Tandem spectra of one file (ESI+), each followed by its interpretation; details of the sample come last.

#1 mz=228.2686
ion 228.268: 999 [C15H34N+ precursor]; ion 117.147: 20; ion 116.144: 244 [C7H18N+]
-> The ion is C15H34N+. Class: Organonitrogen compounds. Eluted at 8.8 min.

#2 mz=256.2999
ion 256.300: 999 [C17H38N+ precursor]; ion 186.224: 6; ion 145.180: 17; ion 144.175: 133 [C9H22N+]; ion 95.086: 7; ion 81.071: 5
-> The ion is C17H38N+. Class: Organonitrogen compounds. Eluted at 7.8 min.

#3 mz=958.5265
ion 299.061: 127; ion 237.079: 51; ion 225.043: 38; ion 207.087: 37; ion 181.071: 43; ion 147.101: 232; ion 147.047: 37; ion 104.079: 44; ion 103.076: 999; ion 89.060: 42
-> No confident match or formula. Eluted at 8.9 min.

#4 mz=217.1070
ion 217.107: 711 [C10H17O5+ precursor]; ion 199.096: 101 [C10H15O4+]; ion 173.081: 921 [C8H13O4+]; ion 156.073: 105; ion 155.070: 999; ion 129.055: 291 [C6H9O3+]; ion 111.044: 540 [C6H7O2+]; ion 101.060: 157 [C5H9O2+]; ion 89.060: 114 [C4H9O2+]; ion 83.050: 167 [C5H7O+]
-> The ion is C10H17O5+. Eluted at 8.0 min.

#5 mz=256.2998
ion 256.299: 999 [C17H38N+ precursor]; ion 186.221: 6 [C12H28N+]; ion 145.178: 13; ion 144.175: 127 [C9H22N+]
-> The ion is C17H38N+. Class: Organonitrogen compounds. Eluted at 8.8 min.

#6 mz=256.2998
ion 256.299: 999 [C17H38N+ precursor]; ion 186.222: 6 [C12H28N+]; ion 145.178: 16; ion 144.175: 135 [C9H22N+]; ion 103.076: 12; ion 95.086: 7; ion 89.061: 15; ion 85.103: 11 [C6H13+]; ion 83.086: 9 [C6H11+]; ion 81.071: 6
-> The ion is C17H38N+. Class: Organonitrogen compounds. Eluted at 8.3 min.

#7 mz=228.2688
ion 228.268: 999 [C15H34N+ precursor]; ion 117.147: 21; ion 116.144: 243 [C7H18N+]; ion 95.086: 11; ion 85.102: 8; ion 83.086: 10 [C6H11+]
-> The ion is C15H34N+. Class: Organonitrogen compounds. Eluted at 8.3 min.

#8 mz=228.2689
ion 228.268: 999 [C15H34N+ precursor]; ion 117.147: 17; ion 116.144: 225 [C7H18N+]
-> The ion is C15H34N+. Class: Organonitrogen compounds. Eluted at 8.9 min.

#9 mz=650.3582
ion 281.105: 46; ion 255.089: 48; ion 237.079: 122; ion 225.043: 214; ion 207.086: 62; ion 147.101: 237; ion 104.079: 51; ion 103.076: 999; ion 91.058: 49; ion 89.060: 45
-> Unassigned. Eluted at 8.6 min.

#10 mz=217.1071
ion 217.107: 827 [C10H17O5+ precursor]; ion 174.084: 113; ion 173.081: 977 [C8H13O4+]; ion 156.074: 119; ion 155.070: 999; ion 129.055: 317 [C6H9O3+]; ion 111.044: 569 [C6H7O2+]; ion 101.060: 147 [C5H9O2+]; ion 89.060: 122 [C4H9O2+]; ion 83.050: 165 [C5H7O+]
-> The ion is C10H17O5+. Eluted at 8.2 min.

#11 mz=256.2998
ion 256.299: 999 [C17H38N+ precursor]; ion 186.222: 7 [C12H28N+]; ion 145.178: 16; ion 144.175: 142 [C9H22N+]
-> The ion is C17H38N+. Class: Organonitrogen compounds. Eluted at 8.5 min.

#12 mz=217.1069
ion 217.107: 756 [C10H17O5+ precursor]; ion 174.084: 111; ion 173.081: 943 [C8H13O4+]; ion 156.074: 105; ion 155.070: 999; ion 129.055: 301 [C6H9O3+]; ion 111.044: 548 [C6H7O2+]; ion 101.060: 162 [C5H9O2+]; ion 89.060: 124 [C4H9O2+]; ion 83.050: 164 [C5H7O+]
-> The ion is C10H17O5+. Eluted at 7.8 min.

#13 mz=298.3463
ion 298.346: 999 [C20H44N+ precursor]; ion 257.247: 32; ion 228.232: 21; ion 187.225: 33; ion 186.222: 196 [C12H28N+]; ion 102.128: 22 [C6H16N+]; ion 95.086: 26; ion 89.060: 19; ion 85.102: 24 [C6H13+]; ion 83.086: 23 [C6H11+]
-> The ion is C20H44N+. Class: Organonitrogen compounds. Eluted at 8.2 min.

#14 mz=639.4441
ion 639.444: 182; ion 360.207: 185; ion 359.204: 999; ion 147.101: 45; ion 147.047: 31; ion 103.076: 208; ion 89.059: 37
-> Unknown. Eluted at 8.9 min.

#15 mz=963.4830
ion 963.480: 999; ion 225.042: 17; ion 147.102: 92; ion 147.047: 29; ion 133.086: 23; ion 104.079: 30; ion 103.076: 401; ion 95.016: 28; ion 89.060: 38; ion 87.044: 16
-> Unknown. Eluted at 8.9 min.

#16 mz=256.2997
ion 256.299: 999 [C17H38N+ precursor]; ion 186.222: 6 [C12H28N+]; ion 145.178: 13; ion 144.175: 132 [C9H22N+]
-> The ion is C17H38N+. Class: Organonitrogen compounds. Eluted at 9.0 min.

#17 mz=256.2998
ion 256.300: 999 [C17H38N+ precursor]; ion 186.221: 7 [C12H28N+]; ion 145.178: 16; ion 144.175: 141 [C9H22N+]
-> The ion is C17H38N+. Class: Organonitrogen compounds. Eluted at 8.9 min.

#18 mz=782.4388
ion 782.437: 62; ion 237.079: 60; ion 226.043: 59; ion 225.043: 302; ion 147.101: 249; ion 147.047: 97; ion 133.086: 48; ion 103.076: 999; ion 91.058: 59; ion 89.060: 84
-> No annotation. Eluted at 8.4 min.

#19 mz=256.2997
ion 256.299: 999 [C17H38N+ precursor]; ion 186.222: 6 [C12H28N+]; ion 145.178: 17; ion 144.175: 145 [C9H22N+]; ion 103.076: 5; ion 89.060: 5
-> The ion is C17H38N+. Class: Organonitrogen compounds. Eluted at 8.4 min.

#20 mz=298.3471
ion 298.346: 999 [C20H44N+ precursor]; ion 187.225: 31; ion 186.221: 202 [C12H28N+]; ion 123.092: 12; ion 103.076: 12; ion 102.128: 22 [C6H16N+]; ion 97.102: 14 [C7H13+]; ion 95.086: 12; ion 89.061: 15; ion 83.086: 15 [C6H11+]
-> The ion is C20H44N+. Class: Organonitrogen compounds. Eluted at 8.1 min.

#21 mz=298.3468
ion 298.346: 999 [C20H44N+ precursor]; ion 187.225: 28; ion 186.221: 203 [C12H28N+]; ion 123.092: 15; ion 103.076: 17; ion 102.128: 19 [C6H16N+]; ion 97.102: 13 [C7H13+]; ion 95.086: 12; ion 89.060: 13; ion 83.086: 12 [C6H11+]
-> The ion is C20H44N+. Class: Organonitrogen compounds. Eluted at 8.3 min.

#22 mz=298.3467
ion 298.346: 999 [C20H44N+ precursor]; ion 214.253: 7; ion 187.225: 28; ion 186.221: 192 [C12H28N+]; ion 123.092: 11; ion 103.076: 12; ion 102.128: 17 [C6H16N+]; ion 89.060: 9; ion 85.102: 6
-> The ion is C20H44N+. Class: Organonitrogen compounds. Eluted at 9.0 min.

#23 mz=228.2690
ion 228.268: 999 [C15H34N+ precursor]; ion 117.147: 17; ion 116.144: 232 [C7H18N+]; ion 99.009: 9
-> The ion is C15H34N+. Class: Organonitrogen compounds. Eluted at 8.7 min.

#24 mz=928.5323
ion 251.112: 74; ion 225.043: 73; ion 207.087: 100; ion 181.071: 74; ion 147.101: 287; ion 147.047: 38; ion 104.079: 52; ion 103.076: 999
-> Not annotated. Eluted at 8.0 min.

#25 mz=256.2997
ion 256.299: 999 [C17H38N+ precursor]; ion 186.222: 6 [C12H28N+]; ion 145.178: 13; ion 144.175: 132 [C9H22N+]
-> The ion is C17H38N+. Class: Organonitrogen compounds. Eluted at 8.7 min.

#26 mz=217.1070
ion 217.107: 748 [C10H17O5+ precursor]; ion 199.096: 103 [C10H15O4+]; ion 173.081: 932 [C8H13O4+]; ion 156.074: 102; ion 155.070: 999; ion 129.055: 290 [C6H9O3+]; ion 111.044: 528 [C6H7O2+]; ion 101.060: 163 [C5H9O2+]; ion 89.060: 129 [C4H9O2+]; ion 83.050: 147 [C5H7O+]
-> The ion is C10H17O5+. Eluted at 8.1 min.

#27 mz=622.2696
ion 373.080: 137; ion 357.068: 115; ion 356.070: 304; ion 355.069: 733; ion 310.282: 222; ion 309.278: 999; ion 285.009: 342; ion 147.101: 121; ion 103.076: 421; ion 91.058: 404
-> Unassigned. Eluted at 8.8 min.

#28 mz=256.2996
ion 256.300: 999 [C17H38N+ precursor]; ion 186.222: 7 [C12H28N+]; ion 145.178: 16; ion 144.175: 134 [C9H22N+]
-> The ion is C17H38N+. Class: Organonitrogen compounds. Eluted at 7.9 min.

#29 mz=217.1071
ion 217.107: 763 [C10H17O5+ precursor]; ion 174.084: 108; ion 173.081: 960 [C8H13O4+]; ion 156.074: 114; ion 155.070: 999; ion 129.055: 294 [C6H9O3+]; ion 111.044: 560 [C6H7O2+]; ion 101.060: 156 [C5H9O2+]; ion 89.060: 116 [C4H9O2+]; ion 83.050: 159 [C5H7O+]
-> The ion is C10H17O5+. Eluted at 8.4 min.

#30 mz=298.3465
ion 298.346: 999 [C20H44N+ precursor]; ion 187.225: 26; ion 186.221: 199 [C12H28N+]; ion 123.092: 11; ion 104.079: 9; ion 103.076: 17; ion 102.128: 23 [C6H16N+]; ion 95.086: 7; ion 89.060: 13; ion 83.086: 8 [C6H11+]
-> The ion is C20H44N+. Class: Organonitrogen compounds. Eluted at 8.8 min.

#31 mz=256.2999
ion 256.299: 999 [C17H38N+ precursor]; ion 186.222: 9 [C12H28N+]; ion 145.178: 11; ion 144.175: 147 [C9H22N+]
-> The ion is C17H38N+. Class: Organonitrogen compounds. Eluted at 8.1 min.

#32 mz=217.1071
ion 217.107: 742 [C10H17O5+ precursor]; ion 199.096: 98 [C10H15O4+]; ion 173.081: 925 [C8H13O4+]; ion 156.074: 102; ion 155.070: 999; ion 129.055: 310 [C6H9O3+]; ion 111.044: 545 [C6H7O2+]; ion 101.060: 146 [C5H9O2+]; ion 89.060: 123 [C4H9O2+]; ion 83.050: 155 [C5H7O+]
-> The ion is C10H17O5+. Eluted at 7.9 min.

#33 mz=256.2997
ion 256.299: 999 [C17H38N+ precursor]; ion 186.221: 7 [C12H28N+]; ion 145.178: 19; ion 144.175: 140 [C9H22N+]
-> The ion is C17H38N+. Class: Organonitrogen compounds. Eluted at 8.6 min.

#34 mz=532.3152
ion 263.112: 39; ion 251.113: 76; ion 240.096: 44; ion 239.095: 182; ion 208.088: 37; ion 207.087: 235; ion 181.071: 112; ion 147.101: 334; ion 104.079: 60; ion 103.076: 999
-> Unknown. Eluted at 7.8 min.

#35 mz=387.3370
ion 387.336: 687 [C25H43N2O+ precursor]; ion 217.107: 81; ion 173.081: 143; ion 155.070: 430; ion 149.071: 68 [C8H9N2O+]; ion 124.095: 75; ion 124.076: 69 [C7H10NO+]; ion 123.092: 999 [C7H11N2+]; ion 111.044: 55; ion 108.068: 56
-> Ion C25H43N2O+, likely [M+H]+ of C25H42N2O; structure open. Class: Benzene and substituted derivatives. Eluted at 8.2 min.

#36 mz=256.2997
ion 256.299: 999 [C17H38N+ precursor]; ion 186.222: 8 [C12H28N+]; ion 145.178: 15; ion 144.175: 137 [C9H22N+]
-> The ion is C17H38N+. Class: Organonitrogen compounds. Eluted at 8.0 min.

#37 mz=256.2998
ion 256.299: 999 [C17H38N+ precursor]; ion 145.178: 15; ion 144.175: 132 [C9H22N+]; ion 117.091: 7; ion 103.076: 15; ion 95.086: 9; ion 89.060: 20; ion 85.102: 14 [C6H13+]; ion 83.086: 10 [C6H11+]; ion 81.070: 7
-> The ion is C17H38N+. Class: Organonitrogen compounds. Eluted at 8.2 min.

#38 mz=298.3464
ion 298.346: 999 [C20H44N+ precursor]; ion 214.253: 8; ion 187.225: 32; ion 186.222: 221 [C12H28N+]; ion 133.086: 8; ion 123.092: 7; ion 104.079: 9; ion 103.076: 19; ion 102.128: 20 [C6H16N+]; ion 89.060: 17
-> The ion is C20H44N+. Class: Organonitrogen compounds. Eluted at 8.9 min.

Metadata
Species: Homo sapiens
Acquired on: Q Exactive
Preparation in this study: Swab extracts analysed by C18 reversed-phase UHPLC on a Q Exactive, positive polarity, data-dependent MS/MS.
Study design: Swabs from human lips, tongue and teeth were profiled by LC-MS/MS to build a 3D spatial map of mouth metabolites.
Method: C18 RP-UHPLC, Q Exactive, positive mode
Material: mouth swab
Dataset: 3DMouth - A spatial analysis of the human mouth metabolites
